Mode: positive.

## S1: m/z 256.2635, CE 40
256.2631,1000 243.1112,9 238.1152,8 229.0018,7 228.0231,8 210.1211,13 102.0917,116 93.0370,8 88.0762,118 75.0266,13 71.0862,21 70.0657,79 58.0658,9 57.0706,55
Ion formula C16H34NO+; adduct and structure open. Class: Organonitrogen compounds. tR 396 s.
Assigned peaks: m/z 57.0706 C4H9+ loss of C12H25NO | m/z 58.0658 C3H8N+ loss of C13H26O | m/z 70.0657 C4H8N+ loss of C12H26O | m/z 71.0862 C5H11+ loss of C11H23NO | m/z 88.0762 C4H10NO+ loss of C12H24 | m/z 102.0917 C5H12NO+ loss of C11H22 | m/z 256.2631 C16H34NO+ precursor

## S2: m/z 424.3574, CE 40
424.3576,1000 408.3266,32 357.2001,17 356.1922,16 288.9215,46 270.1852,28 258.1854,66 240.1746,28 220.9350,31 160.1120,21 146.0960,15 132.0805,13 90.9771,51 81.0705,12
Ion formula C29H46NO+; adduct and structure open. Another ion of the same compound would help confirm this. tR 398 s.
Assigned peaks: m/z 81.0705 C6H9+ | m/z 132.0805 C9H10N+ | m/z 146.0960 C10H12N+ | m/z 160.1120 C11H14N+ | m/z 240.1746 C17H22N+ loss of C12H24O | m/z 258.1854 C17H24NO+ loss of C12H22 | m/z 270.1852 C18H24NO+ loss of C11H22 | m/z 408.3266 C28H42NO+ loss of CH4 | m/z 424.3576 C29H46NO+ precursor

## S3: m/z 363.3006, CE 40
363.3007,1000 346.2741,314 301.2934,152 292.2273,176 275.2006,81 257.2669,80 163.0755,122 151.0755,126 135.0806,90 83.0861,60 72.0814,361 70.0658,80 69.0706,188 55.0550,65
Best ion formula, uncertain: C22H39N2O2+. tR 396 s.
Assigned peaks: m/z 55.0550 C4H7+ | m/z 69.0706 C5H9+ | m/z 70.0658 C4H8N+ | m/z 72.0814 C4H10N+ | m/z 83.0861 C6H11+ | m/z 135.0806 C9H11O+ | m/z 151.0755 C9H11O2+ | m/z 163.0755 C10H11O2+ | m/z 275.2006 C18H27O2+ loss of C4H12N2 | m/z 292.2273 C18H30NO2+ loss of C4H9N | m/z 346.2741 C22H36NO2+ loss of NH3 | m/z 363.3007 C22H39N2O2+ precursor

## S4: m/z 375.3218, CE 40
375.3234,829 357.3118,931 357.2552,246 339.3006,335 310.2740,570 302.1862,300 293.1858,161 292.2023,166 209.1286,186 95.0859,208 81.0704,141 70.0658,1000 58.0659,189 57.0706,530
Best ion formula, uncertain: C20H43N2O4+. tR 392 s.
Assigned peaks: m/z 57.0706 C4H9+ | m/z 58.0659 C3H8N+ | m/z 70.0658 C4H8N+ | m/z 81.0704 C6H9+ | m/z 95.0859 C7H11+ | m/z 310.2740 C19H36NO2+ loss of CH7NO2 | m/z 339.3006 C20H39N2O2+ loss of 2 H2O | m/z 357.3118 C20H41N2O3+ loss of H2O | m/z 375.3234 C20H43N2O4+ precursor

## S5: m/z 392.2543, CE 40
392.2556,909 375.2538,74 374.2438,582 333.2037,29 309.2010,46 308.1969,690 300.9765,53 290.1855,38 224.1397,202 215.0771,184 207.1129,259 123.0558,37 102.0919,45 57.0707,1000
C21H34N3O4+; most likely C21H33N3O4 as [M+H]+. No structure assigned. tR 407 s.
Candidates for C21H33N3O4 [M+H]+, with the chance of each: 19% CC(C)(C)C(=O)Nc1cc(NC(=O)C(C)(C)C)c(O)c(NC(=O)C(C)(C)C)c1 (in silico) | 81% other
Assigned peaks: m/z 57.0707 C4H9+ | m/z 102.0919 C5H12NO+ | m/z 207.1129 C11H15N2O2+ loss of C10H19NO2 | m/z 224.1397 C11H18N3O2+ loss of C10H16O2 | m/z 308.1969 C16H26N3O3+ loss of C5H8O | m/z 374.2438 C21H32N3O3+ loss of H2O | m/z 392.2556 C21H34N3O4+ precursor

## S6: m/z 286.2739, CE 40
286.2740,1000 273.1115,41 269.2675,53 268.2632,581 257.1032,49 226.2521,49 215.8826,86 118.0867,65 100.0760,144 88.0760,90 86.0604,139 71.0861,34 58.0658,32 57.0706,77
C17H36NO2+; most likely C17H35NO2 as [M+H]+. No structure assigned. tR 416 s.
Assigned peaks: m/z 57.0706 C4H9+ | m/z 58.0658 C3H8N+ | m/z 71.0861 C5H11+ | m/z 86.0604 C4H8NO+ | m/z 88.0760 C4H10NO+ loss of C13H26O | m/z 100.0760 C5H10NO+ loss of C12H26O | m/z 118.0867 C5H12NO2+ loss of C12H24 | m/z 268.2632 C17H34NO+ loss of H2O | m/z 286.2740 C17H36NO2+ precursor

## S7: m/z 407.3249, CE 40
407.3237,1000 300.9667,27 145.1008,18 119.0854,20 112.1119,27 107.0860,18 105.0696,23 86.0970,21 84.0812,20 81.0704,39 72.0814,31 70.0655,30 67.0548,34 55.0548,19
C22H44N2NaO3+; most likely C22H44N2O3 as [M+Na]+. No structure assigned. Another ion of the same compound would help confirm this. tR 407 s.
Assigned peaks: m/z 55.0548 C4H7+ | m/z 67.0548 C5H7+ | m/z 70.0655 C4H8N+ | m/z 72.0814 C4H10N+ | m/z 81.0704 C6H9+ | m/z 84.0812 C5H10N+ | m/z 86.0970 C5H12N+ | m/z 105.0696 C8H9+ | m/z 107.0860 C8H11+ | m/z 112.1119 C7H14N+ | m/z 119.0854 C9H11+ | m/z 145.1008 C11H13+ | m/z 407.3237 C22H44N2NaO3+ precursor

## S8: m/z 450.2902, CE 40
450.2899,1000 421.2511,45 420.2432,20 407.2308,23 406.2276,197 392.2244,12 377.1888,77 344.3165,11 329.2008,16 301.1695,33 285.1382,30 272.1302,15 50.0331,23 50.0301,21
Ion formula C31H36N3+; adduct and structure open. Class: Benzene and substituted derivatives. tR 397 s.
Assigned peaks: m/z 406.2276 C28H28N3+ loss of C3H8 | m/z 420.2432 C29H30N3+ loss of C2H6 | m/z 421.2511 C29H31N3+• | m/z 450.2899 C31H36N3+ precursor

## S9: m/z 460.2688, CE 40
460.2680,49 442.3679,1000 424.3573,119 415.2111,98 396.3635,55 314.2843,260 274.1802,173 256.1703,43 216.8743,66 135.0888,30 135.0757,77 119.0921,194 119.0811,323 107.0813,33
No confident match or formula. tR 402 s.

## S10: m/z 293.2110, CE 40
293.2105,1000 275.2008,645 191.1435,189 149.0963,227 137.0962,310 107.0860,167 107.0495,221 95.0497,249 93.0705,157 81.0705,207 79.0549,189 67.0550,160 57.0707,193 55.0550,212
Ion formula C18H29O3+; adduct and structure open. Class: Fatty Acyls. tR 398 s.
Assigned peaks: m/z 55.0550 C4H7+ | m/z 57.0707 C4H9+ | m/z 67.0550 C5H7+ | m/z 79.0549 C6H7+ | m/z 81.0705 C6H9+ | m/z 93.0705 C7H9+ | m/z 95.0497 C6H7O+ loss of C12H22O2 | m/z 107.0495 C7H7O+ loss of C11H22O2 | m/z 107.0860 C8H11+ loss of C10H18O3 | m/z 137.0962 C9H13O+ loss of C9H16O2 | m/z 149.0963 C10H13O+ loss of C8H16O2 | m/z 191.1435 C13H19O+ loss of C5H10O2 | m/z 275.2008 C18H27O2+ loss of H2O | m/z 293.2105 C18H29O3+ precursor

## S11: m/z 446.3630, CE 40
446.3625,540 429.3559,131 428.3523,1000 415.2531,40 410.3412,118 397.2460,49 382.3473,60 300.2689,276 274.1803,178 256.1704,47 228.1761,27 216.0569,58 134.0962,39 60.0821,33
Ion formula C28H48NO3+; adduct and structure open. tR 390 s.
Assigned peaks: m/z 274.1803 C17H24NO2+ loss of C11H24O | m/z 300.2689 C21H34N+ loss of C7H14O3 | m/z 382.3473 C27H44N+ loss of CH2O2 + H2O | m/z 410.3412 C28H44NO+ loss of 2 H2O | m/z 428.3523 C28H46NO2+ loss of H2O | m/z 446.3625 C28H48NO3+ precursor

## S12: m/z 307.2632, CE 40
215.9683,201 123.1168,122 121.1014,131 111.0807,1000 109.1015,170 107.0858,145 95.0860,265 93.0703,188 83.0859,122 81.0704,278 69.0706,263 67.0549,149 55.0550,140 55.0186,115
Ion formula C20H35O2+; adduct and structure open. tR 394 s.
Assigned peaks: m/z 55.0186 C3H3O+ | m/z 55.0550 C4H7+ | m/z 67.0549 C5H7+ | m/z 69.0706 C5H9+ | m/z 81.0704 C6H9+ | m/z 83.0859 C6H11+ | m/z 93.0703 C7H9+ | m/z 95.0860 C7H11+ | m/z 107.0858 C8H11+ | m/z 109.1015 C8H13+ loss of C12H22O2 | m/z 111.0807 C7H11O+ loss of C13H24O | m/z 121.1014 C9H13+ loss of C11H22O2 | m/z 123.1168 C9H15+ loss of C11H20O2

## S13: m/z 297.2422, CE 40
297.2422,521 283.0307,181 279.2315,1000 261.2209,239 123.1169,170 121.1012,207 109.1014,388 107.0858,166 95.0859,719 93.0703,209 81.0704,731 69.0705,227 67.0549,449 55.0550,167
Ion formula C18H33O3+; adduct and structure open. tR 414 s.
Assigned peaks: m/z 55.0550 C4H7+ | m/z 67.0549 C5H7+ | m/z 69.0705 C5H9+ | m/z 81.0704 C6H9+ | m/z 93.0703 C7H9+ | m/z 95.0859 C7H11+ | m/z 107.0858 C8H11+ loss of C10H22O3 | m/z 109.1014 C8H13+ loss of C10H20O3 | m/z 121.1012 C9H13+ loss of C9H20O3 | m/z 123.1169 C9H15+ loss of C9H18O3 | m/z 279.2315 C18H31O2+ loss of H2O | m/z 297.2422 C18H33O3+ precursor

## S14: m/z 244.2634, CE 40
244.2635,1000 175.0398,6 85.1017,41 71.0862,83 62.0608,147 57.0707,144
Ion formula C15H34NO+; adduct and structure open. tR 410 s.
Assigned peaks: m/z 57.0707 C4H9+ loss of C11H25NO | m/z 62.0608 C2H8NO+ loss of C13H26 | m/z 71.0862 C5H11+ loss of C10H23NO | m/z 85.1017 C6H13+ loss of C9H21NO | m/z 244.2635 C15H34NO+ precursor

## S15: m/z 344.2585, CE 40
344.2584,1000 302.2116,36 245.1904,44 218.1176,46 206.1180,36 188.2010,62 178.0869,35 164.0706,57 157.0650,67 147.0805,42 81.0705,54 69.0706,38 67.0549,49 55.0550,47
Best ion formula, uncertain: C22H34NO2+. tR 393 s.
Assigned peaks: m/z 55.0550 C4H7+ | m/z 67.0549 C5H7+ | m/z 69.0706 C5H9+ | m/z 81.0705 C6H9+ | m/z 147.0805 C10H11O+ loss of C12H23NO | m/z 157.0650 C11H9O+ loss of C11H25NO | m/z 164.0706 C9H10NO2+ loss of C13H24 | m/z 178.0869 C10H12NO2+ loss of C12H22 | m/z 188.2010 C11H26NO+ loss of C11H8O | m/z 206.1180 C12H16NO2+ loss of C10H18 | m/z 218.1176 C13H16NO2+ loss of C9H18 | m/z 245.1904 C17H25O+ loss of C5H9NO | m/z 302.2116 C19H28NO2+ loss of C3H6 | m/z 344.2584 C22H34NO2+ precursor

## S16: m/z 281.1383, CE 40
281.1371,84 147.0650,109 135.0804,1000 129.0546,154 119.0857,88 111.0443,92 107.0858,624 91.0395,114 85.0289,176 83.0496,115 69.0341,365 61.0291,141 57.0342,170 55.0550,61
Ion formula C15H21O5+; adduct and structure open. tR 401 s.
Candidates for C15H22O6 [M+H-H2O]+, with the chance of each: 27% Cc1ccc(C2OC(CO)C(O)C(C(O)CO)O2)cc1C | 9% Cc1ccc(C2OCC(O)C(C(O)C(O)CO)O2)cc1C | 7% Cc1ccc(C2OCC(O)C(C(O)C(O)CO)O2)c(C)c1 | 57% other
Assigned peaks: m/z 55.0550 C4H7+ | m/z 57.0342 C3H5O+ | m/z 61.0291 C2H5O2+ | m/z 69.0341 C4H5O+ | m/z 83.0496 C5H7O+ loss of C10H14O4 | m/z 85.0289 C4H5O2+ loss of C11H16O3 | m/z 91.0395 C3H7O3+ loss of C12H14O2 | m/z 107.0858 C8H11+ loss of C7H10O5 | m/z 111.0443 C6H7O2+ loss of C9H14O3 | m/z 119.0857 C9H11+ loss of C6H10O5 | m/z 129.0546 C6H9O3+ loss of C9H12O2 | m/z 135.0804 C9H11O+ loss of C6H10O4 | m/z 147.0650 C6H11O4+ loss of C9H10O | m/z 281.1371 C15H21O5+ precursor

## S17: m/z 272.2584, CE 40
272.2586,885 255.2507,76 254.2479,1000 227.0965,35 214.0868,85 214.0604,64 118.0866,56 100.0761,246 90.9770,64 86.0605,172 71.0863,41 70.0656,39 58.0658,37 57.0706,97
C16H34NO2+; most likely C16H33NO2 as [M+H]+. No structure assigned. tR 399 s.
Candidates for C16H33NO2 [M+H]+, with the chance of each: 11% CCCCCCCCCCCCN1CCOC(O)C1 (in silico) | 89% other
Assigned peaks: m/z 57.0706 C4H9+ | m/z 71.0863 C5H11+ | m/z 86.0605 C4H8NO+ loss of C12H26O | m/z 100.0761 C5H10NO+ loss of C11H24O | m/z 118.0866 C5H12NO2+ loss of C11H22 | m/z 254.2479 C16H32NO+ loss of H2O | m/z 272.2586 C16H34NO2+ precursor

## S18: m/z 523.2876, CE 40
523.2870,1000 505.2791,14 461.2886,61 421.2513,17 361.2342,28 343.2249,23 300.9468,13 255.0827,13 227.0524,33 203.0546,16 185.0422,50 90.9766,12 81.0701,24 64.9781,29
C26H44NaO9+; most likely C26H44O9 as [M+Na]+. No structure assigned. tR 408 s.
Assigned peaks: m/z 81.0701 C6H9+ | m/z 185.0422 C6H10NaO5+ | m/z 203.0546 C8H11O6+ | m/z 227.0524 C8H12NaO6+ | m/z 343.2249 C20H32NaO3+ loss of C6H12O6 | m/z 461.2886 C25H42NaO6+ loss of CH2O3 | m/z 505.2791 C26H42NaO8+ loss of H2O | m/z 523.2870 C26H44NaO9+ precursor

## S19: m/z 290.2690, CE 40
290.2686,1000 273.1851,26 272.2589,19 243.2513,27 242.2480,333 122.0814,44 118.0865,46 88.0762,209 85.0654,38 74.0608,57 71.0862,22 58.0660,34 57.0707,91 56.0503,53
Ion formula C16H36NO3+; adduct and structure open. Class: Organonitrogen compounds. tR 400 s.
Assigned peaks: m/z 56.0503 C3H6N+ | m/z 57.0707 C4H9+ | m/z 58.0660 C3H8N+ | m/z 71.0862 C5H11+ | m/z 74.0608 C3H8NO+ | m/z 85.0654 C5H9O+ | m/z 88.0762 C4H10NO+ | m/z 118.0865 C5H12NO2+ loss of C11H24O | m/z 122.0814 C4H12NO3+ loss of C12H24 | m/z 242.2480 C15H32NO+ loss of CH4O2 | m/z 272.2589 C16H34NO2+ loss of H2O | m/z 290.2686 C16H36NO3+ precursor

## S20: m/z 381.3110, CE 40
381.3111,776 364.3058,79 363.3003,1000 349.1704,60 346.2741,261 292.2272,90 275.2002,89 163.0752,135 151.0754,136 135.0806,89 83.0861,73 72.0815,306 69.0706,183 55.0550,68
Best ion formula, uncertain: C22H41N2O3+. tR 396 s.
Assigned peaks: m/z 55.0550 C4H7+ | m/z 69.0706 C5H9+ | m/z 72.0815 C4H10N+ | m/z 83.0861 C6H11+ | m/z 135.0806 C9H11O+ | m/z 151.0754 C9H11O2+ | m/z 163.0752 C10H11O2+ | m/z 292.2272 C18H30NO2+ loss of C4H11NO | m/z 346.2741 C22H36NO2+ loss of H2O + NH3 | m/z 363.3003 C22H39N2O2+ loss of H2O | m/z 381.3111 C22H41N2O3+ precursor

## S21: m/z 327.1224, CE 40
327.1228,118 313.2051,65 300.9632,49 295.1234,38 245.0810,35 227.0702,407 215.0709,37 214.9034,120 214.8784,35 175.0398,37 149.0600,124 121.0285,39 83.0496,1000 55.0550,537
Ion formula C19H19O5+; adduct and structure open. Class: Coumarins and derivatives. tR 412 s.
Assigned peaks: m/z 55.0550 C4H7+ | m/z 83.0496 C5H7O+ | m/z 149.0600 C9H9O2+ loss of C10H10O3 | m/z 227.0702 C14H11O3+ loss of C5H8O2 | m/z 327.1228 C19H19O5+ precursor

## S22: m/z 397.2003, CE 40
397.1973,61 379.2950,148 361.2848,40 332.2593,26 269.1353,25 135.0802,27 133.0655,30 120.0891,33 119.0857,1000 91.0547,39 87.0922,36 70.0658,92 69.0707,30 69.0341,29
Ion formula C24H29O5+; adduct and structure open. tR 404 s.
Candidates for C24H30O6 [M+H-H2O]+, with the chance of each: 21% Dimethyldibenzylidene sorbitol, Cc1ccc(C2OC3COC(c4ccc(C)c(C)c4)OC3C(C(O)CO)O2)cc1C | 7% Cc1ccc(C)c(C2OC3COC(c4cc(C)ccc4C)OC3C(C(O)CO)O2)c1 | 72% other
Assigned peaks: m/z 119.0857 C9H11+

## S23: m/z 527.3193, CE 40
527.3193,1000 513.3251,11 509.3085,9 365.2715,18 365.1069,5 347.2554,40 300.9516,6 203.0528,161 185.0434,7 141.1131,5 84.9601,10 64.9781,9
C26H48NaO9+; most likely C26H48O9 as [M+Na]+. No structure assigned. tR 392 s.
Assigned peaks: m/z 185.0434 C6H10NaO5+ | m/z 203.0528 C6H12NaO6+ | m/z 347.2554 C20H36NaO3+ loss of C6H12O6 | m/z 509.3085 C26H46NaO8+ loss of H2O | m/z 527.3193 C26H48NaO9+ precursor

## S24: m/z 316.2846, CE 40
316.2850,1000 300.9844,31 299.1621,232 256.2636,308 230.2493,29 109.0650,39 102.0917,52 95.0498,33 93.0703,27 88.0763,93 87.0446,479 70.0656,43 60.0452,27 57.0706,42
Ion formula C18H38NO3+; adduct and structure open. tR 402 s.
Candidates for C18H37NO3 [M+H]+, with the chance of each: 28% 2-[dodecyl(2-hydroxyethyl)amino]ethyl acetate, CCCCCCCCCCCCN(CCO)CCOC(C)=O | 72% other
Assigned peaks: m/z 57.0706 C4H9+ | m/z 60.0452 C2H6NO+ | m/z 70.0656 C4H8N+ | m/z 87.0446 C4H7O2+ | m/z 88.0763 C4H10NO+ | m/z 93.0703 C7H9+ | m/z 95.0498 C6H7O+ | m/z 102.0917 C5H12NO+ | m/z 109.0650 C7H9O+ | m/z 230.2493 C14H32NO+ loss of C4H6O2 | m/z 256.2636 C16H34NO+ loss of C2H4O2 | m/z 316.2850 C18H38NO3+ precursor

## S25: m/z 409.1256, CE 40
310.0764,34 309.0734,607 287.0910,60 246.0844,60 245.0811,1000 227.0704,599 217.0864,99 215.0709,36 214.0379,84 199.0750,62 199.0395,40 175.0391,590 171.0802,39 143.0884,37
Neutral formula C21H22O7 ([M+Na]+); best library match (9-acetyloxy-8,8-dimethyl-2-oxo-9,10-dihydropyrano[2,3-f]chromen-10-yl) (Z)-2-methylbut-2-enoate, SMILES CC=C(C)C(=O)OC1c2c(ccc3ccc(=O)oc23)OC(C)(C)C1OC(C)=O. Regioisomers cannot be ruled out by MS2. tR 403 s.
Assigned peaks: m/z 171.0802 C12H11O+ | m/z 175.0391 C10H7O3+ | m/z 199.0395 C12H7O3+ | m/z 199.0750 C13H11O2+ | m/z 215.0709 C13H11O3+ loss of C8H11NaO4 | m/z 217.0864 C13H13O3+ loss of C8H9NaO4 | m/z 227.0704 C14H11O3+ loss of C7H11NaO4 | m/z 245.0811 C14H13O4+ loss of C7H9NaO3 | m/z 309.0734 C16H14NaO5+ loss of C5H8O2

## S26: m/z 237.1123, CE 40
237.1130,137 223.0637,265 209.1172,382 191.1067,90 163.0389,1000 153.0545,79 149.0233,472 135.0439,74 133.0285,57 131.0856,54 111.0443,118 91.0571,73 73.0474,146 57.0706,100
Ion formula C13H17O4+; adduct and structure open. tR 397 s.
Assigned peaks: m/z 57.0706 C4H9+ loss of C9H8O4 | m/z 111.0443 C6H7O2+ loss of C7H10O2 | m/z 131.0856 C10H11+ loss of C3H6O4 | m/z 133.0285 C8H5O2+ loss of C5H12O2 | m/z 135.0439 C8H7O2+ loss of C5H10O2 | m/z 149.0233 C8H5O3+ loss of C5H12O | m/z 153.0545 C8H9O3+ loss of C5H8O | m/z 163.0389 C9H7O3+ loss of C4H10O | m/z 191.1067 C12H15O2+ loss of CH2O2 | m/z 209.1172 C12H17O3+ loss of CO | m/z 237.1130 C13H17O4+ precursor

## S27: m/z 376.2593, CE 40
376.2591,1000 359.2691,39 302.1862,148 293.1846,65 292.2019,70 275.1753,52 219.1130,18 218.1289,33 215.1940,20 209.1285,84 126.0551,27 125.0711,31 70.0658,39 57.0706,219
Ion formula C21H34N3O3+; adduct and structure open. Class: Benzene and substituted derivatives. tR 390 s.
Assigned peaks: m/z 57.0706 C4H9+ | m/z 70.0658 C4H8N+ | m/z 125.0711 C6H9N2O+ | m/z 126.0551 C6H8NO2+ | m/z 209.1285 C11H17N2O2+ loss of C10H17NO | m/z 218.1289 C12H16N3O+ loss of C9H18O2 | m/z 219.1130 C12H15N2O2+ loss of C9H19NO | m/z 275.1753 C16H23N2O2+ loss of C5H11NO | m/z 292.2019 C16H26N3O2+ loss of C5H8O | m/z 302.1862 C17H24N3O2+ loss of C4H10O | m/z 376.2591 C21H34N3O3+ precursor

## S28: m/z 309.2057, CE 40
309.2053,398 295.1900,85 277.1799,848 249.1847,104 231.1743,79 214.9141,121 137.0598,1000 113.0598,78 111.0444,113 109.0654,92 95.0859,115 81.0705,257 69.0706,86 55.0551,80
Ion formula C18H29O4+; adduct and structure open. tR 392 s.
Assigned peaks: m/z 55.0551 C4H7+ | m/z 69.0706 C5H9+ | m/z 81.0705 C6H9+ | m/z 95.0859 C7H11+ | m/z 109.0654 C7H9O+ | m/z 111.0444 C6H7O2+ loss of C12H22O2 | m/z 113.0598 C6H9O2+ loss of C12H20O2 | m/z 137.0598 C8H9O2+ loss of C10H20O2 | m/z 231.1743 C16H23O+ loss of C2H6O3 | m/z 249.1847 C16H25O2+ loss of C2H4O2 | m/z 277.1799 C17H25O3+ loss of CH4O | m/z 309.2053 C18H29O4+ precursor

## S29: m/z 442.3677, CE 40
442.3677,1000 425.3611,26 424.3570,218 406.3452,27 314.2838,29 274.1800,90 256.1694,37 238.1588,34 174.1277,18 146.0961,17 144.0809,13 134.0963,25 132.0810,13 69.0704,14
Ion formula C29H48NO2+; adduct and structure open. tR 401 s.
Assigned peaks: m/z 69.0704 C5H9+ | m/z 132.0810 C9H10N+ | m/z 134.0963 C9H12N+ | m/z 144.0809 C10H10N+ | m/z 146.0961 C10H12N+ | m/z 174.1277 C12H16N+ | m/z 238.1588 C17H20N+ | m/z 256.1694 C17H22NO+ loss of C12H26O | m/z 274.1800 C17H24NO2+ loss of C12H24 | m/z 314.2838 C22H36N+ loss of C7H12O2 | m/z 424.3570 C29H46NO+ loss of H2O | m/z 442.3677 C29H48NO2+ precursor

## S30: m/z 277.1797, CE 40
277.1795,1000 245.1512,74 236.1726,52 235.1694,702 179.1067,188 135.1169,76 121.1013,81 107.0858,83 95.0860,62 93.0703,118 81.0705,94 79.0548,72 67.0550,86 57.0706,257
Ion formula C17H25O3+; adduct and structure open. tR 398 s.
Assigned peaks: m/z 57.0706 C4H9+ | m/z 67.0550 C5H7+ | m/z 79.0548 C6H7+ loss of C11H18O3 | m/z 81.0705 C6H9+ loss of C11H16O3 | m/z 93.0703 C7H9+ loss of C10H16O3 | m/z 95.0860 C7H11+ loss of C10H14O3 | m/z 107.0858 C8H11+ loss of C9H14O3 | m/z 121.1013 C9H13+ loss of C8H12O3 | m/z 135.1169 C10H15+ loss of C7H10O3 | m/z 179.1067 C11H15O2+ loss of C6H10O | m/z 235.1694 C15H23O2+ loss of C2H2O | m/z 277.1795 C17H25O3+ precursor

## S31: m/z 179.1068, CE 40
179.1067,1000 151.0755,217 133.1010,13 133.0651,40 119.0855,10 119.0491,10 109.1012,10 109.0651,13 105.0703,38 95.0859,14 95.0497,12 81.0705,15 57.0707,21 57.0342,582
C11H15O2+; most likely C11H14O2 as [M+H]+. No structure assigned. tR 391 s.
Assigned peaks: m/z 57.0342 C3H5O+ loss of C8H10O | m/z 105.0703 C8H9+ loss of C3H6O2 | m/z 133.0651 C9H9O+ loss of C2H6O | m/z 151.0755 C9H11O2+ loss of C2H4 | m/z 179.1067 C11H15O2+ precursor

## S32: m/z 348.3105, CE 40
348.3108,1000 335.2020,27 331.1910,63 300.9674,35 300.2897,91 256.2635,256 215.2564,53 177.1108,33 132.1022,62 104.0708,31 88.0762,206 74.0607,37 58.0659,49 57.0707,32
Ion formula C19H42NO4+; adduct and structure open. tR 415 s.
Assigned peaks: m/z 57.0707 C4H9+ | m/z 58.0659 C3H8N+ | m/z 74.0607 C3H8NO+ | m/z 88.0762 C4H10NO+ | m/z 104.0708 C4H10NO2+ | m/z 132.1022 C6H14NO2+ | m/z 256.2635 C16H34NO+ loss of C3H8O3 | m/z 300.2897 C18H38NO2+ loss of CH4O2 | m/z 348.3108 C19H42NO4+ precursor

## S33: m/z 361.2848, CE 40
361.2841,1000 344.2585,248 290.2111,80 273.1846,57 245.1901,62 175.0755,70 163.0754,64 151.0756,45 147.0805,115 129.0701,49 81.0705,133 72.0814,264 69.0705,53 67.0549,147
Ion formula C22H37N2O2+; adduct and structure open. tR 394 s.
Assigned peaks: m/z 67.0549 C5H7+ | m/z 69.0705 C5H9+ | m/z 72.0814 C4H10N+ | m/z 81.0705 C6H9+ | m/z 129.0701 C10H9+ | m/z 147.0805 C10H11O+ | m/z 151.0756 C9H11O2+ | m/z 163.0754 C10H11O2+ loss of C12H26N2 | m/z 175.0755 C11H11O2+ loss of C11H26N2 | m/z 245.1901 C17H25O+ loss of C5H12N2O | m/z 273.1846 C18H25O2+ loss of C4H12N2 | m/z 344.2585 C22H34NO2+ loss of NH3 | m/z 361.2841 C22H37N2O2+ precursor

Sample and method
Organism: Triticum aestivum
Instrument: Thermo Q Exactive HF-X Orbitrap
This injection: extract: 80% methanol; strain: Zhoumai 22; material: grain; method: positive polarity, C18; cultivar: ZM22; sample source: wheat grains
Project: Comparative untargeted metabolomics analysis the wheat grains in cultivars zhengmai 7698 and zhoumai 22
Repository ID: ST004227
